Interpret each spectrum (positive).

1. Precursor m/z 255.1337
[255.1340]=100 [C12H19N2O4+ (precursor)]
[238.0339]=9
[237.1227]=13 [C12H17N2O3+ (loss of H2O)]
[237.0870]=5
[224.9161]=3
[209.1298]=4
[208.0966]=4 [C11H14NO3+ (loss of CH5NO)]
[195.1129]=3 [C10H15N2O2+ (loss of C2H4O2)]
[195.0648]=4 [C10H11O4+ (loss of C2H8N2)]
[169.0971]=10 [C8H13N2O2+ (loss of C4H6O2)]
[155.0813]=13 [C7H11N2O2+]
[154.0491]=4 [C7H8NO3+]
[139.0499]=11 [C6H7N2O2+]
[137.1073]=3 [C8H13N2+]
[137.0461]=3
[136.0617]=3
[130.0870]=3 [C6H12NO2+]
[126.0916]=3 [C7H12NO+]
[112.0753]=3 [C6H10NO+]
[102.0549]=3 [C4H8NO2+]
[101.0597]=7 [C5H9O2+]
[87.0441]=11 [C4H7O2+]
[84.0807]=4 [C5H10N+]
[83.0495]=3 [C5H7O+]
[82.0650]=3 [C5H8N+]
[70.0653]=5 [C4H8N+]
[56.0499]=3 [C3H6N+]
[55.0547]=3 [C4H7+]
Call: Best ion formula, uncertain: C12H19N2O4+. Confidence 0.85. Eluted at 29 s.

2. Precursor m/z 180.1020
[180.1019]=59 [C10H14NO2+ (precursor)]
[163.0387]=8
[152.1072]=100 [C9H14NO+ (loss of CO)]
[150.8613]=6
[150.0917]=7 [C9H12NO+ (loss of CH2O)]
[137.0963]=6 [C9H13O+ (loss of HNCO)]
[136.0761]=42 [C8H10NO+ (loss of C2H4O)]
[135.0805]=7 [C9H11O+ (loss of CH3NO)]
[124.1124]=8 [C8H14N+ (loss of C2O2)]
[123.0420]=7
[121.0645]=6 [C8H9O+ (loss of C2H5NO)]
[119.0858]=7 [C9H11+ (loss of CH3NO2)]
[110.0601]=18 [C6H8NO+ (loss of C4H6O)]
[108.0808]=7 [C7H10N+ (loss of C3H4O2)]
[101.9399]=5
[101.0596]=20 [C5H9O2+ (loss of C5H5N)]
[94.0650]=5 [C6H8N+ (loss of C4H6O2)]
[82.0655]=8 [C5H8N+ (loss of C5H6O2)]
[80.0498]=36 [C5H6N+]
[55.0547]=11 [C4H7+]
Call: The ion is C10H14NO2+. Confidence 1.00. Eluted at 140 s.

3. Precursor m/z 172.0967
[172.0966]=100 [C8H14NO3+ (precursor)]
[154.9424]=19
[154.1227]=6
[154.0864]=45 [C8H12NO2+ (loss of H2O)]
[154.0498]=7
[148.9772]=16
[136.0757]=15 [C8H10NO+ (loss of 2 H2O)]
[130.0864]=93 [C6H12NO2+ (loss of C2H2O)]
[127.0866]=7
[126.1280]=10
[126.0911]=10 [C7H12NO+ (loss of CH2O2)]
[126.0551]=8 [C6H8NO2+ (loss of C2H6O)]
[124.0755]=12 [C7H10NO+ (loss of CH4O2)]
[114.0915]=13 [C6H12NO+ (loss of C2H2O2)]
[112.0757]=29 [C6H10NO+ (loss of C2H4O2)]
[110.0601]=8 [C6H8NO+ (loss of C2H6O2)]
[108.0807]=7 [C7H10N+ (loss of CH2O2 + H2O)]
[102.0549]=22 [C4H8NO2+ (loss of C4H6O)]
[101.0600]=15 [C5H9O2+ (loss of C3H5NO)]
[100.0757]=13 [C5H10NO+ (loss of C3H4O2)]
[88.0758]=59 [C4H10NO+ (loss of C4H4O2)]
[86.0965]=14 [C5H12N+ (loss of C3H2O3)]
[86.0601]=20 [C4H8NO+ (loss of C4H6O2)]
[84.0809]=17 [C5H10N+ (loss of C3H4O3)]
[84.0446]=10 [C4H6NO+ (loss of C4H8O2)]
[72.0811]=37 [C4H10N+]
[70.0655]=29 [C4H8N+]
[56.9653]=10
Call: The ion is C8H14NO3+. Confidence 0.99. Eluted at 27 s.

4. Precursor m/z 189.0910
[189.0909]=59 [C12H13O2+ (precursor)]
[171.0802]=6 [C12H11O+ (loss of H2O)]
[162.1002]=6
[162.0555]=6
[161.0963]=100 [C11H13O+ (loss of CO)]
[147.0806]=9 [C10H11O+ (loss of C2H2O)]
[145.1006]=5 [C11H13+ (loss of CO2)]
[145.0636]=3
[143.0854]=22 [C11H11+ (loss of CH2O2)]
[133.1013]=20 [C10H13+ (loss of C2O2)]
[133.0647]=10 [C9H9O+ (loss of C3H4O)]
[129.0700]=4
[128.0619]=8
[119.0858]=10 [C9H11+ (loss of C3H2O2)]
[117.0698]=14 [C9H9+ (loss of C3H4O2)]
[105.0700]=8 [C8H9+ (loss of C4H4O2)]
[91.0544]=24 [C7H7+ (loss of C5H6O2)]
[80.9331]=3
[79.0545]=5 [C6H7+]
[74.0827]=3
[56.9653]=4
Call: The ion is C12H13O2+. Confidence 1.00. Eluted at 162 s.
Structure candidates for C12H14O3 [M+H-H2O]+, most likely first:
  7% 7-(5-oxocyclopenten-1-yl)hept-5-ynoic acid, O=C(O)CCCC#CCC1=CCCC1=O
  3% 9-butylidene-8,10-dioxatricyclo[4.3.1.01,6]dec-4-en-7-one, CCCC=C1OC(=O)C23C=CCCC12O3
  90% none of these

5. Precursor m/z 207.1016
[207.1018]=42 [C12H15O3+ (precursor)]
[189.0909]=28 [C12H13O2+ (loss of H2O)]
[179.1065]=21 [C11H15O2+ (loss of CO)]
[165.0910]=6 [C10H13O2+ (loss of C2H2O)]
[163.1117]=17 [C11H15O+ (loss of CO2)]
[161.1331]=7
[161.0961]=100 [C11H13O+ (loss of CH2O2)]
[161.0122]=6
[151.1118]=8 [C10H15O+ (loss of C2O2)]
[149.0599]=6 [C9H9O2+ (loss of C3H6O)]
[147.1167]=5
[147.0804]=11 [C10H11O+ (loss of C2H4O2)]
[143.0855]=17 [C11H11+ (loss of CH2O2 + H2O)]
[137.0961]=6 [C9H13O+ (loss of C3H2O2)]
[135.0806]=6 [C9H11O+ (loss of C3H4O2)]
[133.1012]=40 [C10H13+ (loss of C2H2O3)]
[129.0704]=6 [C10H9+ (loss of C2H6O3)]
[125.0598]=23 [C7H9O2+ (loss of C5H6O)]
[119.0857]=77 [C9H11+ (loss of C3H4O3)]
[117.0700]=15 [C9H9+ (loss of C3H6O3)]
[107.0854]=5 [C8H11+]
[107.0497]=6 [C7H7O+]
[105.0700]=26 [C8H9+]
[93.0699]=10 [C7H9+]
[91.0542]=22 [C7H7+]
[83.0491]=9 [C5H7O+]
[79.0542]=9 [C6H7+]
[67.0546]=7 [C5H7+]
Call: The ion is C12H15O3+. Confidence 1.00. Eluted at 161 s.

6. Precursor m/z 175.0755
[175.0753]=100 [C11H11O2+ (precursor)]
[160.0518]=13 [C10H8O2+•]
[147.0804]=21 [C10H11O+ (loss of CO)]
[147.0440]=6 [C9H7O2+ (loss of C2H4)]
[146.0592]=8
[129.0698]=15 [C10H9+ (loss of CH2O2)]
[119.0856]=18 [C9H11+ (loss of C2O2)]
[110.0191]=5
[105.0701]=14 [C8H9+ (loss of C3H2O2)]
[60.8904]=5
Call: The ion is C11H11O2+. Confidence 1.00. Eluted at 141 s.

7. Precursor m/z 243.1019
[243.1015]=16 [C15H15O3+ (precursor)]
[150.0631]=3
[149.0597]=86 [C9H9O2+ (loss of C6H6O)]
[146.1300]=3
[133.0649]=100 [C9H9O+]
[123.0440]=27 [C7H7O2+]
[117.9401]=3
[107.0491]=20 [C7H7O+]
[105.0699]=3 [C8H9+]
[104.8867]=3
[81.0702]=3
Call: C15H14O3, [M+H]+: Equol or an isomer (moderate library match). Oc1ccc(C2COc3cc(O)ccc3C2)cc1. Compound class: Isoflavonoids. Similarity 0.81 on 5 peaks. Eluted at 158 s.

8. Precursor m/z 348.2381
[348.2392]=100 [C17H34NO6+ (precursor)]
[330.2268]=57 [C17H32NO5+ (loss of H2O)]
[312.2162]=15 [C17H30NO4+ (loss of 2 H2O)]
[267.2032]=6
[214.1932]=7
[213.1481]=6 [C12H21O3+]
[174.1129]=8 [C8H16NO3+]
[148.9078]=7
[118.0863]=16 [C5H12NO2+]
[101.0598]=12 [C5H9O2+]
[100.0761]=6 [C5H10NO+]
[91.9416]=5
Call: Best ion formula, uncertain: C17H34NO6+. Confidence 0.60. Eluted at 160 s.

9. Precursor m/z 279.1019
[279.1010]=100 [C18H15O3+ (precursor)]
[264.0781]=33 [C17H12O3+•]
[261.0909]=25 [C18H13O2+ (loss of H2O)]
[251.1065]=9 [C17H15O2+ (loss of CO)]
[233.0962]=10 [C17H13O+ (loss of CH2O2)]
[225.0548]=9 [C14H9O3+ (loss of C4H6)]
[215.0868]=5
[209.0959]=12 [C15H13O+ (loss of C3H2O2)]
[197.0603]=17 [C13H9O2+ (loss of C5H6O)]
[194.0717]=4
[149.0231]=5 [C8H5O3+]
[91.8658]=3
[81.8954]=3
[51.0284]=2
Call: The ion is C18H15O3+. Confidence 1.00. Eluted at 139 s.

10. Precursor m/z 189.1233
[172.1331]=26
[162.0912]=8
[162.0547]=10
[160.0757]=9
[148.1330]=19
[144.0445]=12
[143.1180]=47 [C7H15N2O+ (loss of CH2O2)]
[132.1017]=69 [C6H14NO2+ (loss of C2H3NO)]
[130.1227]=15 [C7H16NO+ (loss of CHNO2)]
[125.0595]=47 [C7H9O2+ (loss of CH8N2O)]
[116.0496]=8
[101.0598]=7 [C5H9O2+ (loss of C3H8N2O)]
[100.0757]=6 [C5H10NO+ (loss of C3H7NO2)]
[97.0647]=17 [C6H9O+ (loss of C2H8N2O2)]
[87.9164]=5
[86.0965]=100 [C5H12N+]
[79.0544]=6 [C6H7+]
[76.0758]=6 [C3H10NO+]
[72.0593]=5
Call: C8H17N2O3+; most likely C8H16N2O3 as [M+H]+. No structure assigned. Likely class: Carboxylic acids and derivatives. Confidence 0.93. Eluted at 36 s.
Structure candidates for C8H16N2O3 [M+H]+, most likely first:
  17% Gly-Ile, CCC(C)C(NC(=O)CN)C(=O)O
  9% Gly-Leu, CC(C)CC(NC(=O)CN)C(=O)O
  74% none of these

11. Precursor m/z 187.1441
[187.1438]=25 [C9H19N2O2+ (precursor)]
[145.1336]=100 [C7H17N2O+ (loss of C2H2O)]
[142.0860]=7 [C7H12NO2+ (loss of C2H7N)]
[128.1071]=77 [C7H14NO+ from *CCCCCNC(C)=O]
[125.9756]=4
[86.0965]=65 [C5H12N+]
[79.0041]=3
[72.8838]=4
[72.0447]=11 [C3H6NO+]
[70.0655]=4
[55.9349]=3
[55.9132]=3
[50.9552]=3
Call: N-(5-acetamidopentyl)acetamide, CC(=O)NCCCCCNC(C)=O; C9H18N2O2, [M+H]+. No standard was run. Likely class: Carboxylic acids and derivatives. Confidence 0.99. Eluted at 39 s.
Structure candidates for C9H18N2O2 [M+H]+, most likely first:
  99% N-(5-acetamidopentyl)acetamide, CC(=O)NCCCCCNC(C)=O
  1% none of these

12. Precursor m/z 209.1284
[209.1288]=100 [C11H17N2O2+ (precursor)]
[203.9376]=5
[186.9643]=4
[168.0764]=4
[149.0595]=4 [C9H9O2+ (loss of C2H8N2)]
[147.0919]=10 [C9H11N2+ (loss of C2H6O2)]
[109.0760]=5 [C6H9N2+]
[96.0444]=14 [C5H6NO+]
[55.0547]=4 [C4H7+]
Call: The ion is C11H17N2O2+. Confidence 0.92. Eluted at 66 s.

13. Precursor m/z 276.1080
[258.1334]=15
[230.1382]=18
[212.1284]=7
[210.1127]=8
[186.0762]=11 [C8H12NO4+ (loss of C3H6O3)]
[168.0655]=15 [C8H10NO3+]
[164.1069]=4
[160.0968]=6 [C7H14NO3+]
[159.0276]=10
[144.1017]=5 [C7H14NO2+]
[144.0654]=20 [C6H10NO3+]
[139.0585]=4
[138.0550]=100 [C7H8NO2+]
[132.1018]=6 [C6H14NO2+]
[130.0863]=8 [C6H12NO2+]
[127.0388]=4 [C6H7O3+]
[126.0550]=30 [C6H8NO2+]
[112.0757]=11 [C6H10NO+]
[109.0288]=3
[101.0593]=4
[98.0964]=3
[98.0602]=6 [C5H8NO+]
[97.0284]=3
[96.0446]=5 [C5H6NO+]
[88.0394]=5 [C3H6NO2+]
[86.0964]=11 [C5H12N+]
[84.0809]=5 [C5H10N+]
[84.0446]=8 [C4H6NO+]
Call: The ion is C11H18NO7+. Confidence 0.99. Eluted at 28 s.
Structure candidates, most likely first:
  18% CC(O)=NC1C2OCC(O2)C(O)C1OC(C)C(=O)O as [M+H]+
  16% N-Acetylmuramic Acid, CC(=O)NC1C(O)OC(CO)C(O)C1OC(C)C(=O)O as [M+H-H2O]+
  66% none of these

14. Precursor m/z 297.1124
[297.1088]=30 [C18H17O4+ (precursor)]
[290.2867]=4
[280.1047]=12
[279.1017]=100 [C18H15O3+ (loss of H2O)]
[267.1025]=20 [C17H15O3+ (loss of CH2O)]
[264.0787]=29 [C17H12O3+•]
[261.0907]=15 [C18H13O2+ (loss of 2 H2O)]
[251.1076]=9 [C17H15O2+ (loss of CH2O2)]
[248.0807]=4
[233.0963]=10 [C17H13O+ (loss of CH2O2 + H2O)]
[227.0704]=74 [C14H11O3+ (loss of C4H6O)]
[209.0967]=9 [C15H13O+ (loss of C3H4O3)]
[173.0596]=8 [C11H9O2+]
[165.0539]=5 [C9H9O3+]
[161.0597]=10 [C10H9O2+]
[159.0805]=5 [C11H11O+]
[157.0647]=11 [C11H9O+]
[149.0605]=7 [C9H9O2+]
[145.0656]=6 [C10H9O+]
[137.0592]=5 [C8H9O2+]
[123.0441]=29 [C7H7O2+]
[107.0493]=22 [C7H7O+]
[91.8645]=5
[77.0182]=4
[72.0807]=4
[71.0923]=4
[71.0496]=11 [C4H7O+]
Call: The ion is C18H17O4+. Confidence 1.00. Eluted at 139 s.

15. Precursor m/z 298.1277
[298.1293]=28 [C14H20NO6+ (precursor)]
[280.1177]=100 [C14H18NO5+ (loss of H2O)]
[262.1074]=89 [C14H16NO4+ (loss of 2 H2O)]
[252.1236]=18 [C13H18NO4+ (loss of CH2O2)]
[244.0972]=13 [C14H14NO3+ (loss of 3 H2O)]
[235.1157]=12
[234.1126]=96 [C13H16NO3+ (loss of CH2O2 + H2O)]
[226.0681]=12
[216.1023]=20 [C13H14NO2+ (loss of CH6O4)]
[198.0914]=19 [C13H12NO+]
[166.0866]=15 [C9H12NO2+]
[156.0808]=14 [C11H10N+]
[152.0573]=9
[144.0814]=13 [C10H10N+]
[136.0615]=10
[132.0810]=47 [C9H10N+]
[131.0577]=26
[131.0493]=7 [C9H7O+]
[130.0653]=15 [C9H8N+]
[120.0807]=52 [C8H10N+]
[116.0706]=9
[104.0707]=7
[101.0598]=8
[91.0543]=18 [C7H7+]
[87.0442]=12 [C4H7O2+]
[87.0316]=7
[84.0808]=9
[69.0337]=8 [C4H5O+]
Call: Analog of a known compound (O=CC(NC(Cc1ccccc1)C(=O)O)C(O)C(O)C(O)CO); mass difference -30.0106, -CH2O. Ion C14H20NO6+, neutral C14H19NO6. The scaffold is a hypothesis. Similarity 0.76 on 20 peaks. Eluted at 30 s.

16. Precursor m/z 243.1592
[150.0630]=4
[149.0598]=86
[134.0681]=6
[133.0648]=100 [C9H9O+]
[123.0441]=30 [C7H7O2+]
[107.0492]=22 [C7H7O+]
[105.0702]=4
Call: The ion is C13H23O4+. This ion alone may not settle the call. Confidence 0.92. Eluted at 164 s.

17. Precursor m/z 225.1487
[225.1475]=25 [C13H21O3+ (precursor)]
[216.8819]=6
[207.1375]=15 [C13H19O2+ (loss of H2O)]
[180.1464]=9
[179.1432]=100 [C12H19O+ (loss of CH2O2)]
[179.0701]=8
[161.1326]=20 [C12H17+ (loss of CH2O2 + H2O)]
[151.1483]=45 [C11H19+ (loss of C2H2O3)]
[137.1329]=18 [C10H17+ (loss of C3H4O3)]
[137.0963]=18 [C9H13O+ (loss of C4H8O2)]
[135.1168]=16 [C10H15+ (loss of C3H6O3)]
[123.0803]=13 [C8H11O+]
[121.1012]=20 [C9H13+]
[119.0854]=9 [C9H11+]
[109.1012]=21 [C8H13+]
[109.0648]=8 [C7H9O+]
[107.0857]=12 [C8H11+]
[105.0702]=6 [C8H9+]
[95.0856]=50 [C7H11+]
[83.0857]=20 [C6H11+]
[81.0701]=8 [C6H9+]
[80.9900]=5
[72.9778]=5
[69.0702]=11 [C5H9+]
[68.9915]=5
[65.9881]=4
[55.0547]=13 [C4H7+]
Call: C13H21O3+; most likely C13H20O3 as [M+H]+. No structure assigned. Confidence 0.73. Eluted at 164 s.

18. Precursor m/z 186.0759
[186.0760]=47 [C8H12NO4+ (precursor)]
[168.1022]=10
[168.0656]=16 [C8H10NO3+ (loss of H2O)]
[168.0533]=5
[167.0814]=20
[167.0536]=19
[149.0426]=9
[144.0653]=26 [C6H10NO3+ (loss of C2H2O)]
[140.1071]=11
[140.0706]=100 [C7H10NO2+ (loss of CH2O2)]
[138.0551]=60 [C7H8NO2+ (loss of CH4O2)]
[128.0705]=17 [C6H10NO2+ (loss of C2H2O2)]
[126.0549]=26 [C6H8NO2+ (loss of C2H4O2)]
[125.0711]=22
[124.0762]=6 [C7H10NO+ (loss of CH2O3)]
[116.0708]=25 [C5H10NO2+ (loss of C3H2O2)]
[114.0546]=7 [C5H8NO2+ (loss of C3H4O2)]
[112.0755]=26 [C6H10NO+ (loss of C2H2O3)]
[109.0283]=6 [C6H5O2+ (loss of C2H7NO2)]
[102.0550]=14 [C4H8NO2+ (loss of C4H4O2)]
[98.0600]=16 [C5H8NO+ (loss of C3H4O3)]
[96.0445]=13 [C5H6NO+ (loss of C3H6O3)]
[86.0966]=11 [C5H12N+ (loss of C3O4)]
[84.0810]=13 [C5H10N+]
[84.0445]=8 [C4H6NO+]
[82.0653]=6 [C5H8N+]
[72.0810]=7 [C4H10N+]
[70.0654]=17 [C4H8N+]
Call: The ion is C8H12NO4+. Confidence 1.00. Eluted at 26 s.

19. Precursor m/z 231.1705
[214.1803]=11
[161.1318]=4
[101.0892]=4
[91.9573]=4
[86.0965]=100 [C5H12N+]
[84.9599]=8
[72.0811]=15 [C4H10N+]
[70.0653]=4 [C4H8N+]
Call: C11H23N2O3+; most likely C11H22N2O3 as [M+H]+. No structure assigned. Likely class: Carboxylic acids and derivatives. Confidence 0.96. Eluted at 155 s.

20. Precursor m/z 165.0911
[165.0906]=8 [C10H13O2+ (precursor)]
[161.0120]=3
[147.0807]=6 [C10H11O+ (loss of H2O)]
[147.0442]=18
[142.9668]=3
[141.9778]=4
[137.0961]=22 [C9H13O+ (loss of CO)]
[120.0890]=5
[120.0806]=2
[119.0856]=100 [C9H11+ (loss of CH2O2)]
[119.0493]=4 [C8H7O+ (loss of C2H6O)]
[93.0699]=3
[91.0543]=27 [C7H7+ (loss of C3H6O2)]
[56.9653]=2
Call: The ion is C10H13O2+. Confidence 1.00. Eluted at 161 s.

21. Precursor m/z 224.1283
[224.1282]=100 [C12H18NO3+ (precursor)]
[216.0555]=5
[214.0390]=6
[207.1127]=25
[206.1187]=8
[206.0796]=9
[206.0340]=7
[178.1224]=6 [C11H16NO+ (loss of CH2O2)]
[178.0865]=9 [C10H12NO2+ (loss of C2H6O)]
[165.0546]=10 [C9H9O3+ (loss of C3H9N)]
[152.0703]=12 [C8H10NO2+ (loss of C4H8O)]
[131.1193]=5
[124.0757]=58 [C7H10NO+]
[123.0915]=11
[122.0962]=6 [C8H12N+]
[121.0648]=9 [C8H9O+]
[107.0485]=6 [C7H7O+]
[104.0101]=5
[101.0597]=25 [C5H9O2+]
[93.0703]=7 [C7H9+]
[84.0807]=5 [C5H10N+]
[83.0493]=8 [C5H7O+]
[73.8848]=5
[59.0498]=4 [C3H7O+]
[57.9225]=6
[55.0548]=18 [C4H7+]
Call: The ion is C12H18NO3+. Confidence 0.95. Eluted at 38 s.

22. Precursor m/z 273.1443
[273.1448]=100 [C12H21N2O5+ (precursor)]
[255.1349]=12 [C12H19N2O4+ (loss of H2O)]
[227.1401]=7 [C11H19N2O3+ (loss of CH2O2)]
[172.0974]=8 [C8H14NO3+]
[146.0917]=8
[130.0865]=18 [C6H12NO2+]
[128.0709]=15 [C6H10NO2+]
[118.0862]=9 [C5H12NO2+]
[116.0705]=17 [C5H10NO2+]
[112.0759]=6 [C6H10NO+]
[112.0396]=7 [C5H6NO2+]
[101.0597]=13 [C5H9O2+]
[100.0757]=8 [C5H10NO+]
[87.0440]=6 [C4H7O2+]
[84.0810]=15 [C5H10N+]
[77.9407]=5
[72.0812]=5 [C4H10N+]
[70.0655]=12 [C4H8N+]
[68.0498]=17 [C4H6N+]
[61.0196]=5
Call: C12H21N2O5+; most likely C12H20N2O5 as [M+H]+. No structure assigned. Likely class: Carboxylic acids and derivatives. Confidence 0.80. Eluted at 29 s.

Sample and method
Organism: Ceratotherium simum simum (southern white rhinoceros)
Mass spectrometer: Q Exactive
Sample metadata: method: C18 reverse phase, positive ESI, Q Exactive; extract: methanol-water (1:1); material: feces; health: healthy; sex: female; setting: zoo; latitude and longitude as deposited: 32.88 N, 117.23 W
Title: SD Zoo - Rhino fecal samples 2019
